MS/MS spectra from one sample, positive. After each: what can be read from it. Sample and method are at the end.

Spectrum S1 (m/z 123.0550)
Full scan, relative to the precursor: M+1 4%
{"peakList": [[57.9995, 0.01], [76.0941, 0.04], [80.0493, 0.18, "C5H6N+"], [96.0444, 0.04, "C5H6NO+"], [106.0286, 0.02, "C6H4NO+"], [123.0552, 1.00, "C6H7N2O+ (precursor)"]]}
Call: Ion C6H7N2O+, likely [M+H]+ of C6H6N2O; structure open. Observed at 15.5 min. CE 50.
Structure candidates for C6H6N2O [M+H]+, most likely first: 48% Nicotinamide, NC(=O)c1cccnc1; 10% Isonicotinamide, NC(=O)c1ccncc1; 42% not listed

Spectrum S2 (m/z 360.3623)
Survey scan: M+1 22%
{"peakList": [[58.0652, 0.46, "C3H8N+"], [65.0205, 0.30], [91.0544, 1.00, "C7H7+"], [186.7870, 0.30], [235.8565, 0.30], [268.2992, 0.45, "C18H38N+"], [301.0724, 0.32], [360.3631, 0.60, "C25H46N+ (precursor)"]]}
Call: [M]+ of C25H46N: Cetalkonium, CCCCCCCCCCCCCCCC[N+](C)(C)Cc1ccccc1, or an isomer much like it. Likely class: Benzene and substituted derivatives. Observed at 19.1 min. CE 50.
Structure candidates for C25H46N [M]+, most likely first: 46% Cetalkonium, CCCCCCCCCCCCCCCC[N+](C)(C)Cc1ccccc1; 54% not listed

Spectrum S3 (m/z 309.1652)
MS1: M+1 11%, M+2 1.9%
{"peakList": [[59.0491, 0.05], [81.0337, 0.11, "C5H5O+"], [82.0651, 0.09, "C5H8N+"], [84.0807, 1.00, "C5H10N+"], [96.0445, 0.05, "C5H6NO+"], [128.0708, 0.28, "C6H10NO2+"], [130.0866, 0.23, "C6H12NO2+"], [225.1237, 0.30, "C11H17N2O3+"], [273.1443, 0.14, "C12H21N2O5+"]]}
Call: Tentative: fructosyl-lysine (C12H24N2O7, [M+H]+), NC(CCCCNCC(=O)C(O)C(O)C(O)CO)C(=O)O, or a close isomer. (Organic acids and derivatives > Carboxylic acids and derivatives). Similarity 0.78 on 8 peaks. Observed at 14.5 min. CE 50.

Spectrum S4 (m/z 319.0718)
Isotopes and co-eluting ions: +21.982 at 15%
{"peakList": [[81.0920, 0.21], [84.0806, 0.35, "C5H10N+"], [97.0758, 0.33, "C5H9N2+"], [112.0998, 0.82], [199.9209, 0.22], [221.0959, 1.00, "C8H17N2O3S+"], [292.9873, 0.18], [319.0711, 0.36, "C8H20N2O7PS+ (precursor)"]]}
Call: Ion C8H20N2O7PS+, likely [M+H]+ of C8H19N2O7PS; structure open. Likely class: Organic phosphoric acids and derivatives. Observed at 15.0 min. CE 50.
Structure candidates for C8H19N2O7PS [M+H]+, most likely first: 24% O=P(O)(O)OCCN1CCN(CCS(=O)(=O)O)CC1 (in silico); 76% not listed

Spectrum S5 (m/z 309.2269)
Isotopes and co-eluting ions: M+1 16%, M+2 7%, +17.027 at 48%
{"peakList": [[59.0492, 1.00, "C3H7O+"], [179.1422, 0.48, "C12H19O+"], [188.0060, 0.42], [219.9804, 0.34]]}
Call: The ion is C15H33O6+. Observed at 18.7 min. CE 50.
Structure candidates for C15H32O6 [M+H]+, most likely first: 42% PPG (5), CC(O)COC(C)COC(C)COC(C)COC(C)CO; 58% not listed

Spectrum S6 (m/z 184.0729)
{"peakList": [[51.9510, 0.20], [60.0808, 0.29, "C3H10N+"], [86.0964, 0.92, "C5H12N+"], [124.9998, 0.78, "C2H6O4P+"], [184.0736, 1.00, "C5H15NO4P+ (precursor)"]]}
Call: The ion is C5H15NO4P+. Observed at 17.1 min. CE 50.

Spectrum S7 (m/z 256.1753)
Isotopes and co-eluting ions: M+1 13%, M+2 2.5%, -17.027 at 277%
{"peakList": [[66.0100, 0.87, "C4H2O+•"], [89.0595, 1.00, "C4H9O2+"], [240.1319, 0.83]]}
Call: The ion is C10H26NO6+. This ion alone may not settle the call. Observed at 19.2 min. CE 50.

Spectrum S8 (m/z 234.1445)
{"peakList": [[84.0809, 1.00, "C5H10N+"], [85.0913, 0.49], [129.1022, 0.62, "C6H13N2O+"], [190.7711, 0.48]]}
Call: Ion C9H20N3O4+, likely [M+H]+ of C9H19N3O4; structure open. Likely class: Carboxylic acids and derivatives. Observed at 14.5 min. CE 50.
Structure candidates for C9H19N3O4 [M+H]+, most likely first: 30% Lysyl-serine, NCCCCC(N)C(=O)NC(CO)C(=O)O; 4% Seryl-lysine, NCCCCC(NC(=O)C(N)CO)C(=O)O; 66% not listed

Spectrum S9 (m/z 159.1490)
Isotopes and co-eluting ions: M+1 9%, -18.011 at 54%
{"peakList": [[44.0493, 0.94, "C2H6N+"], [72.0807, 0.88, "C4H10N+"], [111.8705, 0.70], [131.1181, 1.00, "C6H15N2O+"]]}
Call: The ion is C8H19N2O+. Observed at 17.6 min. CE 50.

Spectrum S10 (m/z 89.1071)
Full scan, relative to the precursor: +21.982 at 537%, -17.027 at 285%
{"peakList": [[63.9282, 0.09], [63.9848, 0.09], [72.0808, 1.00, "C4H10N+"], [74.9327, 0.09]]}
Call: Ion C4H13N2+, likely [M+H]+ of C4H12N2; structure open. Likely class: Organonitrogen compounds. Observed at 14.3 min. CE 50.
Structure candidates for C4H12N2 [M+H]+, most likely first: 37% Putrescine, NCCCCN; 3% 1,1-Dimethylethylenediamine, CN(C)CCN; 60% not listed

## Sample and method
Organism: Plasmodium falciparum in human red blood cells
Mass spectrometer: Thermo Orbitrap Exploris 240
Sample: dose: 41 µM; material: red blood cells; strain: PfD7-GFP; time: 12 h; health: infected; chromatography: HILIC; Atlantis Premier BEH Z-HILIC (100 x 2.1mm, 1.7um)
Title: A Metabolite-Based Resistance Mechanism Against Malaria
